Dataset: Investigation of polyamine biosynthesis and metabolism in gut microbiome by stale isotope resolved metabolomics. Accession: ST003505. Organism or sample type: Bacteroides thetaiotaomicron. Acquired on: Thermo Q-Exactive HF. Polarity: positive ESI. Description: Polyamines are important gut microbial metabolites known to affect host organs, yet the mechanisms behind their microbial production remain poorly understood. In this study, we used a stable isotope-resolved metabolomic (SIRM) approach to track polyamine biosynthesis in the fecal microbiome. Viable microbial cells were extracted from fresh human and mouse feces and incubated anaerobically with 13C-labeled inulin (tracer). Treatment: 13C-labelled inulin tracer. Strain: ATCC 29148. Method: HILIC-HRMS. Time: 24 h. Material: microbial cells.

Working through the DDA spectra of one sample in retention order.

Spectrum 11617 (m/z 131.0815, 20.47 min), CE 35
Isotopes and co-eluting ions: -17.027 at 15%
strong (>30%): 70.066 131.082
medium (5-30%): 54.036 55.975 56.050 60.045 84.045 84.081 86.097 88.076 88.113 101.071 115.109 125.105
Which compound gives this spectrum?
Composition C5H11N2O2+; not identified further. (p = 0.94).
Peak formulas, by exact mass: 56.050 = C3H6N+ (loss of C2H5NO2); 60.045 = C2H6NO+ (loss of C3H5NO); 70.066 = C4H8N+ (loss of CH3NO2); 84.045 = C4H6NO+ (loss of CH5NO); 88.076 = C4H10NO+ (loss of HNCO); 101.071 = C4H9N2O+ (loss of CH2O); 131.082 = C5H11N2O2+ precursor

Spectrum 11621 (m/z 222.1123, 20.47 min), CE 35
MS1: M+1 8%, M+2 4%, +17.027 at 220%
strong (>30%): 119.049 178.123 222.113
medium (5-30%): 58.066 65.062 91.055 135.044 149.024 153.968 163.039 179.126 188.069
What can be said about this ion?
Composition C12H16NO3+; not identified further. (p = 1.00).
Peak formulas, by exact mass: 58.066 = C3H8N+; 91.055 = C7H7+; 119.049 = C8H7O+; 135.044 = C8H7O2+ (loss of C4H9NO); 149.024 = C8H5O3+ (loss of C4H11N); 163.039 = C9H7O3+ (loss of C3H9N); 178.123 = C11H16NO+ (loss of CO2); 222.113 = C12H16NO3+ precursor
Ranked candidates for C12H16NO3 [M]+: C[N+](C)(C)CC(=O)c1ccc(C(=O)O)cc1 (in silico) (9%); C[N+](C)(C)C(C(=O)O)C(=O)c1ccccc1 (in silico) (7%); none of these (84%)

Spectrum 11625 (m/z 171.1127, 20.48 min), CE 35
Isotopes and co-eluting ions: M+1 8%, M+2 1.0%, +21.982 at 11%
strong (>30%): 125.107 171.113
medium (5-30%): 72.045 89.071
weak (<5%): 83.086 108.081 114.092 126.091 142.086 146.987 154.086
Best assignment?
Composition C8H15N2O2+; not identified further. (p = 0.99).
Peak formulas, by exact mass: 72.045 = C3H6NO+ (loss of C5H9NO); 83.086 = C6H11+ (loss of C2H4N2O2); 89.071 = C3H9N2O+ (loss of C5H6O); 125.107 = C7H13N2+ (loss of CH2O2); 154.086 = C8H12NO2+ (loss of NH3); 171.113 = C8H15N2O2+ precursor

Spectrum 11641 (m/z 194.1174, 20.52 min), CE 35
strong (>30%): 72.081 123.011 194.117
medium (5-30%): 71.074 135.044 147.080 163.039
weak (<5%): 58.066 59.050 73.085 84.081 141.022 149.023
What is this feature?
Composition C11H16NO2+; not identified further. (p = 1.00).
Peak formulas, by exact mass: 72.081 = C4H10N+; 135.044 = C8H7O2+ (loss of C3H9N); 147.080 = C10H11O+ (loss of CH5NO); 194.117 = C11H16NO2+ precursor

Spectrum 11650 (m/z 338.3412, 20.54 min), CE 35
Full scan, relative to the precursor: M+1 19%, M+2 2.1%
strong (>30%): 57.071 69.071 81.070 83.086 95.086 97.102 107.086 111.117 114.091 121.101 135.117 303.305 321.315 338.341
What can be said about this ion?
Lipid FA 22:1 amide (C22H43NO, [M+H]+), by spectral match.
Peak formulas, by exact mass: 57.071 = C4H9+; 69.071 = C5H9+; 81.070 = C6H9+; 83.086 = C6H11+; 95.086 = C7H11+; 97.102 = C7H13+; 107.086 = C8H11+; 111.117 = C8H15+; 114.091 = C6H12NO+; 121.101 = C9H13+; 135.117 = C10H15+; 303.305 = C22H39+ (loss of H2O + NH3); 321.315 = C22H41O+ (loss of NH3); 338.341 = C22H44NO+ precursor

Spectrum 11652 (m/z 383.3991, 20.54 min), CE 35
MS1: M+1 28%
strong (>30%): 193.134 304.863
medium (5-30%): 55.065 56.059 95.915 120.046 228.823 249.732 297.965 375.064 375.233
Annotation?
Not annotated.

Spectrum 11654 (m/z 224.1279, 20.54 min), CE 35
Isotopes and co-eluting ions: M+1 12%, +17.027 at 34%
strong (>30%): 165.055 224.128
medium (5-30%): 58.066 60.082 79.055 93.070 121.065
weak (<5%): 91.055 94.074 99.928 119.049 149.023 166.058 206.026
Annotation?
Composition C12H18NO3+; not identified further. (p = 1.00).
Peak formulas, by exact mass: 58.066 = C3H8N+; 60.082 = C3H10N+; 79.055 = C6H7+; 93.070 = C7H9+; 119.049 = C8H7O+; 121.065 = C8H9O+; 165.055 = C9H9O3+ (loss of C3H9N); 224.128 = C12H18NO3+ precursor

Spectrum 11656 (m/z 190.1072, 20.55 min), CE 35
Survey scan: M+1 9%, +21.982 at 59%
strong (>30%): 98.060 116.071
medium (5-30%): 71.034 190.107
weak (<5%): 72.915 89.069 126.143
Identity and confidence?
Composition C8H16NO4+; not identified further. (p = 0.99).
Peak formulas, by exact mass: 98.060 = C5H8NO+ (loss of C3H8O3); 116.071 = C5H10NO2+ (loss of C3H6O2); 190.107 = C8H16NO4+ precursor

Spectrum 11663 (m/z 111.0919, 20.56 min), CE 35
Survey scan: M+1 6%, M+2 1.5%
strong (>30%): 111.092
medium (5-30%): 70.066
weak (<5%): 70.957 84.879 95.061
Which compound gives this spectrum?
Composition C6H11N2+; not identified further. (p = 0.91).
Peak formulas, by exact mass: 70.066 = C4H8N+ (loss of C2H3N); 95.061 = C5H7N2+ (loss of CH4); 111.092 = C6H11N2+ precursor

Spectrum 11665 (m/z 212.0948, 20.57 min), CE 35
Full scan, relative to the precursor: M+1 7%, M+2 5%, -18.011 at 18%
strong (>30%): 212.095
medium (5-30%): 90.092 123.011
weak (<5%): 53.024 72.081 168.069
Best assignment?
Composition C7H18NO4S+; not identified further. Class: Organic sulfonic acids and derivatives. (p = 1.00).
Peak formulas, by exact mass: 72.081 = C4H10N+; 90.092 = C4H12NO+; 123.011 = C3H7O3S+ (loss of C4H11NO); 168.069 = C5H14NO3S+ (loss of C2H4O); 212.095 = C7H18NO4S+ precursor

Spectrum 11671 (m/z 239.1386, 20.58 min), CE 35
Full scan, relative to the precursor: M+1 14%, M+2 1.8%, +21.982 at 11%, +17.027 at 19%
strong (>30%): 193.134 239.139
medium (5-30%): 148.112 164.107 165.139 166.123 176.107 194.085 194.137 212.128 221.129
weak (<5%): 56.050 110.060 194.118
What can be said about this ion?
Composition C12H19N2O3+; not identified further. Class: Carboxylic acids and derivatives. (p = 0.98).
Peak formulas, by exact mass: 56.050 = C3H6N+; 148.112 = C10H14N+ (loss of C2H5NO3); 164.107 = C10H14NO+ (loss of C2H5NO2); 165.139 = C10H17N2+ (loss of C2H2O3); 166.123 = C10H16NO+ (loss of C2H3NO2); 176.107 = C11H14NO+ (loss of CH5NO2); 193.134 = C11H17N2O+ (loss of CH2O2); 212.128 = C11H18NO3+ (loss of HCN); 221.129 = C12H17N2O2+ (loss of H2O); 239.139 = C12H19N2O3+ precursor

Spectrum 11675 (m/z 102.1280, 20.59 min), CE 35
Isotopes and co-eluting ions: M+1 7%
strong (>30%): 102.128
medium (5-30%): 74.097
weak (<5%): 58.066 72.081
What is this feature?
C6H16N+; most likely C6H15N as [M+H]+. No structure assigned. Class: Organonitrogen compounds. (p = 0.92).
Peak formulas, by exact mass: 58.066 = C3H8N+ (loss of C3H8); 72.081 = C4H10N+ (loss of C2H6); 74.097 = C4H12N+ (loss of C2H4); 102.128 = C6H16N+ precursor
Ranked candidates for C6H15N [M+H]+: Triethylamine, CCN(CC)CC (45%); none of these (55%)

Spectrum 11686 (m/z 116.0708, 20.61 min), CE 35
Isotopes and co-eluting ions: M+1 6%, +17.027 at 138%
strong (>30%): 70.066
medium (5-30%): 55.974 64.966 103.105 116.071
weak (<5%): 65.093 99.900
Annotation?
Composition C5H10NO2+; not identified further. Class: Carboxylic acids and derivatives. (p = 0.98).
Peak formulas, by exact mass: 70.066 = C4H8N+ (loss of CH2O2); 116.071 = C5H10NO2+ precursor
Ranked candidates for C5H9NO2 [M+H]+: Proline, O=C(O)C1CCCN1 (19%); none of these (81%)

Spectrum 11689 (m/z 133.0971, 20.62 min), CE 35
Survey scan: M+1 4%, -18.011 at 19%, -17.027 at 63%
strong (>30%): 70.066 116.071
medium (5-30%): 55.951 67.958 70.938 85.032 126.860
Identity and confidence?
Composition C5H13N2O2+; not identified further. (p = 1.00).
Peak formulas, by exact mass: 70.066 = C4H8N+ (loss of CH5NO2); 116.071 = C5H10NO2+ (loss of NH3)

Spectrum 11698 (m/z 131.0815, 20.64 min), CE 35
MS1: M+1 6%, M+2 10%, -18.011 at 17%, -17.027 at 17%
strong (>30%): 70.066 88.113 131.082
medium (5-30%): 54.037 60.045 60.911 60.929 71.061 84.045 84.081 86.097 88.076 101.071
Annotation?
Composition C5H11N2O2+; not identified further. (p = 0.94).
Peak formulas, by exact mass: 60.045 = C2H6NO+ (loss of C3H5NO); 70.066 = C4H8N+ (loss of CH3NO2); 71.061 = C3H7N2+ (loss of C2H4O2); 84.045 = C4H6NO+ (loss of CH5NO); 88.076 = C4H10NO+ (loss of HNCO); 101.071 = C4H9N2O+ (loss of CH2O); 131.082 = C5H11N2O2+ precursor

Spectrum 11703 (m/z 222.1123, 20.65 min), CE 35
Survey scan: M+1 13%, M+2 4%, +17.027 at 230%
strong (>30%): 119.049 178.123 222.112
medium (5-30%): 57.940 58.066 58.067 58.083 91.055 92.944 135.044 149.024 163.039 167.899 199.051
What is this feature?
Composition C12H16NO3+; not identified further. (p = 1.00).
Peak formulas, by exact mass: 58.066 = C3H8N+; 91.055 = C7H7+; 119.049 = C8H7O+; 135.044 = C8H7O2+ (loss of C4H9NO); 149.024 = C8H5O3+ (loss of C4H11N); 163.039 = C9H7O3+ (loss of C3H9N); 178.123 = C11H16NO+ (loss of CO2); 222.112 = C12H16NO3+ precursor
Ranked candidates for C12H16NO3 [M]+: C[N+](C)(C)CC(=O)c1ccc(C(=O)O)cc1 (in silico) (9%); C[N+](C)(C)C(C(=O)O)C(=O)c1ccccc1 (in silico) (7%); none of these (84%)

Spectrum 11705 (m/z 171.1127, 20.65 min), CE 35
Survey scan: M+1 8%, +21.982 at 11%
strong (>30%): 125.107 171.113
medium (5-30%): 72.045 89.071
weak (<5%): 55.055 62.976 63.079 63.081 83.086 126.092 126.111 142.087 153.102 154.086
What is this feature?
C8H15N2O2+; most likely C8H14N2O2 as [M+H]+. No structure assigned. Class: Carboxylic acids and derivatives. (p = 0.84).
Peak formulas, by exact mass: 72.045 = C3H6NO+ (loss of C5H9NO); 83.086 = C6H11+ (loss of C2H4N2O2); 89.071 = C3H9N2O+ (loss of C5H6O); 125.107 = C7H13N2+ (loss of CH2O2); 126.092 = C7H12NO+ (loss of CH3NO); 154.086 = C8H12NO2+ (loss of NH3); 171.113 = C8H15N2O2+ precursor

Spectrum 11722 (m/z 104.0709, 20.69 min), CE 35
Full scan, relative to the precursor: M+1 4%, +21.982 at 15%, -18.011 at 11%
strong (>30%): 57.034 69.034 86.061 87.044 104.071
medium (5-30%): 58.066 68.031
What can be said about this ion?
C4H10NO2+; most likely C4H9NO2 as [M+H]+. No structure assigned. (p = 0.93).
Peak formulas, by exact mass: 57.034 = C3H5O+ (loss of CH5NO); 58.066 = C3H8N+ (loss of CH2O2); 69.034 = C4H5O+ (loss of H2O + NH3); 86.061 = C4H8NO+ (loss of H2O); 87.044 = C4H7O2+ (loss of NH3); 104.071 = C4H10NO2+ precursor
Ranked candidates for C4H9NO2 [M+H]+: gamma-Aminobutyric acid, NCCCC(=O)O (36%); none of these (64%)

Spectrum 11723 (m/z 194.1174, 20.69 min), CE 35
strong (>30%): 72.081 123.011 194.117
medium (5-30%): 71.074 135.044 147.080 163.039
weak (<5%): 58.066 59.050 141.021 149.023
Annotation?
Composition C11H16NO2+; not identified further. (p = 1.00).
Peak formulas, by exact mass: 59.050 = C3H7O+; 72.081 = C4H10N+; 135.044 = C8H7O2+ (loss of C3H9N); 147.080 = C10H11O+ (loss of CH5NO); 194.117 = C11H16NO2+ precursor

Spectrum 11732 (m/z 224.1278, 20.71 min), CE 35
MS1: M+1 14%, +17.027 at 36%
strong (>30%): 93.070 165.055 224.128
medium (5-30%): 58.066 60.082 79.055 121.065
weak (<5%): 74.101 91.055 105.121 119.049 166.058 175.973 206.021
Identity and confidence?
Composition C12H18NO3+; not identified further. (p = 1.00).
Peak formulas, by exact mass: 58.066 = C3H8N+; 60.082 = C3H10N+; 79.055 = C6H7+; 91.055 = C7H7+; 93.070 = C7H9+; 119.049 = C8H7O+; 121.065 = C8H9O+; 165.055 = C9H9O3+ (loss of C3H9N); 224.128 = C12H18NO3+ precursor
Ranked candidates for C12H18NO3 [M]+: tyrosine betaine, C[N+](C)(C)C(Cc1ccc(O)cc1)C(=O)O (10%); C[N+](C)(C)CC(OC(=O)O)c1ccccc1 (in silico) (5%); none of these (85%)

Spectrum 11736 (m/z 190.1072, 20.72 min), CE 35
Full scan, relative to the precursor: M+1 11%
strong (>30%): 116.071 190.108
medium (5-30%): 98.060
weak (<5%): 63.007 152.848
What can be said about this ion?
Composition C8H16NO4+; not identified further. (p = 0.98).
Peak formulas, by exact mass: 98.060 = C5H8NO+ (loss of C3H8O3); 116.071 = C5H10NO2+ (loss of C3H6O2); 190.108 = C8H16NO4+ precursor

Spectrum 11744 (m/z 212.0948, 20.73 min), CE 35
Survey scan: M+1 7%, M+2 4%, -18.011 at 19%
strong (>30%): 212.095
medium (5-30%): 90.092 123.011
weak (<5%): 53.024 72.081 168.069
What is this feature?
Composition C7H18NO4S+; not identified further. Class: Organic sulfonic acids and derivatives. (p = 1.00).
Peak formulas, by exact mass: 72.081 = C4H10N+; 90.092 = C4H12NO+; 123.011 = C3H7O3S+ (loss of C4H11NO); 168.069 = C5H14NO3S+ (loss of C2H4O); 212.095 = C7H18NO4S+ precursor

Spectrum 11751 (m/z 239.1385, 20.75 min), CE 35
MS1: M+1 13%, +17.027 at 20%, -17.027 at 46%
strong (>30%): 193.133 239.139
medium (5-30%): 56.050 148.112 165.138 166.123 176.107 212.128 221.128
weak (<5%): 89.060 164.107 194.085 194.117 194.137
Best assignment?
Composition C12H19N2O3+; not identified further. Class: Carboxylic acids and derivatives. (p = 0.98).
Peak formulas, by exact mass: 56.050 = C3H6N+; 148.112 = C10H14N+ (loss of C2H5NO3); 165.138 = C10H17N2+ (loss of C2H2O3); 166.123 = C10H16NO+ (loss of C2H3NO2); 176.107 = C11H14NO+ (loss of CH5NO2); 193.133 = C11H17N2O+ (loss of CH2O2); 212.128 = C11H18NO3+ (loss of HCN); 221.128 = C12H17N2O2+ (loss of H2O); 239.139 = C12H19N2O3+ precursor

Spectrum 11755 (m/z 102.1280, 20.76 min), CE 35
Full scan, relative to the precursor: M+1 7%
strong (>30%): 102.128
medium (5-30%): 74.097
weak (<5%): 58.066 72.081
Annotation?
C6H16N+; most likely C6H15N as [M+H]+. No structure assigned. Class: Organonitrogen compounds. (p = 0.92).
Peak formulas, by exact mass: 58.066 = C3H8N+ (loss of C3H8); 72.081 = C4H10N+ (loss of C2H6); 74.097 = C4H12N+ (loss of C2H4); 102.128 = C6H16N+ precursor
Ranked candidates for C6H15N [M+H]+: Triethylamine, CCN(CC)CC (45%); none of these (55%)

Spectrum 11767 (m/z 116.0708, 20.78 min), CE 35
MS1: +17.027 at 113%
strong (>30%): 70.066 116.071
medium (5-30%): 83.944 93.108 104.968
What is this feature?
Composition C5H10NO2+; not identified further. (p = 0.98).
Peak formulas, by exact mass: 70.066 = C4H8N+ (loss of CH2O2); 116.071 = C5H10NO2+ precursor
Ranked candidates for C5H9NO2 [M+H]+: Proline, O=C(O)C1CCCN1 (18%); none of these (82%)

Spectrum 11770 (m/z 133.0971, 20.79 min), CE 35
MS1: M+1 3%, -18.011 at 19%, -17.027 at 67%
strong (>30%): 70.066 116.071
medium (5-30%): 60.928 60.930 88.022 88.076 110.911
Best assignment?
C5H13N2O2+; most likely C5H12N2O2 as [M+H]+. No structure assigned. Class: Carboxylic acids and derivatives. (p = 0.92).
Peak formulas, by exact mass: 70.066 = C4H8N+ (loss of CH5NO2); 88.076 = C4H10NO+ (loss of CH3NO); 116.071 = C5H10NO2+ (loss of NH3)
Ranked candidates for C5H12N2O2 [M+H]+: Ornithine, NCCCC(N)C(=O)O (20%); none of these (80%)

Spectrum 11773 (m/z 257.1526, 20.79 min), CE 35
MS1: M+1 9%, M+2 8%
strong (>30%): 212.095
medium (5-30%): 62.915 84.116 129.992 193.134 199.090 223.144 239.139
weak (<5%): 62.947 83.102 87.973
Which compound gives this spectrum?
Unknown.

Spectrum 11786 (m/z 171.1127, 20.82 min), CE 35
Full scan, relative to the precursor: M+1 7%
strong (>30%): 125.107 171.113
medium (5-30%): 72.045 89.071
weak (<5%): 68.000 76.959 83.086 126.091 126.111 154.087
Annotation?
C8H15N2O2+; most likely C8H14N2O2 as [M+H]+. No structure assigned. Class: Carboxylic acids and derivatives. (p = 0.84).
Peak formulas, by exact mass: 72.045 = C3H6NO+ (loss of C5H9NO); 83.086 = C6H11+ (loss of C2H4N2O2); 89.071 = C3H9N2O+ (loss of C5H6O); 125.107 = C7H13N2+ (loss of CH2O2); 171.113 = C8H15N2O2+ precursor

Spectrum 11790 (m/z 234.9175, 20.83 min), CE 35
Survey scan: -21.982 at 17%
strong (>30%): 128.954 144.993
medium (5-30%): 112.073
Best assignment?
Unassigned.

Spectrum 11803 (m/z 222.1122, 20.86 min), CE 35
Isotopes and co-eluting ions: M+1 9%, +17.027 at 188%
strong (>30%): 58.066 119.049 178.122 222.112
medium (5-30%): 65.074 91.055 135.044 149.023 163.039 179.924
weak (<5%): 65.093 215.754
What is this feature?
Composition C12H16NO3+; not identified further. (p = 1.00).
Peak formulas, by exact mass: 58.066 = C3H8N+; 91.055 = C7H7+; 119.049 = C8H7O+; 135.044 = C8H7O2+ (loss of C4H9NO); 149.023 = C8H5O3+ (loss of C4H11N); 163.039 = C9H7O3+ (loss of C3H9N); 178.122 = C11H16NO+ (loss of CO2); 222.112 = C12H16NO3+ precursor
Ranked candidates for C12H16NO3 [M]+: C[N+](C)(C)CC(=O)c1ccc(C(=O)O)cc1 (in silico) (9%); C[N+](C)(C)C(C(=O)O)C(=O)c1ccccc1 (in silico) (7%); none of these (84%)

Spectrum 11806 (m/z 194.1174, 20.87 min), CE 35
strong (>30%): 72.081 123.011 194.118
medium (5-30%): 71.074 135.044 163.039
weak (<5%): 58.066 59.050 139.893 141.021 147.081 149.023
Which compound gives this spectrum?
Composition C11H16NO2+; not identified further. (p = 1.00).
Peak formulas, by exact mass: 59.050 = C3H7O+; 72.081 = C4H10N+; 135.044 = C8H7O2+ (loss of C3H9N); 147.081 = C10H11O+ (loss of CH5NO); 194.118 = C11H16NO2+ precursor

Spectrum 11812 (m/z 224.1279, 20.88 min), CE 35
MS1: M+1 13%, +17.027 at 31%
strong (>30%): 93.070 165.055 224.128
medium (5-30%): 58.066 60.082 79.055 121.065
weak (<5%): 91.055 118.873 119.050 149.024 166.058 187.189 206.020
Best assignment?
Composition C12H18NO3+; not identified further. (p = 1.00).
Peak formulas, by exact mass: 58.066 = C3H8N+; 60.082 = C3H10N+; 79.055 = C6H7+; 91.055 = C7H7+; 93.070 = C7H9+; 119.050 = C8H7O+; 121.065 = C8H9O+; 165.055 = C9H9O3+ (loss of C3H9N); 224.128 = C12H18NO3+ precursor
Ranked candidates for C12H18NO3 [M]+: tyrosine betaine, C[N+](C)(C)C(Cc1ccc(O)cc1)C(=O)O (10%); C[N+](C)(C)CC(OC(=O)O)c1ccccc1 (in silico) (5%); none of these (85%)

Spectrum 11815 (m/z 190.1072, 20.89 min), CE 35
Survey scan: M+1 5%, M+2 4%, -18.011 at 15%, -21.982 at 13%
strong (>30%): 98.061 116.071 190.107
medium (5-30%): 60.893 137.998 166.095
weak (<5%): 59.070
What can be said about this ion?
Composition C8H16NO4+; not identified further. (p = 1.00).
Peak formulas, by exact mass: 98.061 = C5H8NO+ (loss of C3H8O3); 116.071 = C5H10NO2+ (loss of C3H6O2); 190.107 = C8H16NO4+ precursor
